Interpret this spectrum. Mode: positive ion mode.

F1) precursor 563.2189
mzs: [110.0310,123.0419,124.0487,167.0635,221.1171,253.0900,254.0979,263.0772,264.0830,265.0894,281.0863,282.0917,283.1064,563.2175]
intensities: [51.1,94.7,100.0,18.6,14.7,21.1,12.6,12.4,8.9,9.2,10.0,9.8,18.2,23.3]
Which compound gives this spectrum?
Best formula C25H29F3N8O2S as [M+H]+; not identified further. Observed at 1.2 min.
Peaks: 563.2175 C25H30F3N8O2S+ (precursor); 283.1064 C9H12FN8O2+; 265.0894 C12H11F2N4O+; 263.0772 C9H13F2N4OS+

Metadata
Sample origin: Pseudo-nitzschia multistriata
Mass spectrometer: impact HD
Study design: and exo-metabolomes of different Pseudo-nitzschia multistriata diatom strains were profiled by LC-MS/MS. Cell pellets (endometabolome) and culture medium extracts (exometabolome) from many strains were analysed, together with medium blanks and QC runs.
Extract: methanol; C18 solid phase extraction
Material: culture supernatant (exometabolome)
Project: Pseudo-nitzschia multistriata
Repository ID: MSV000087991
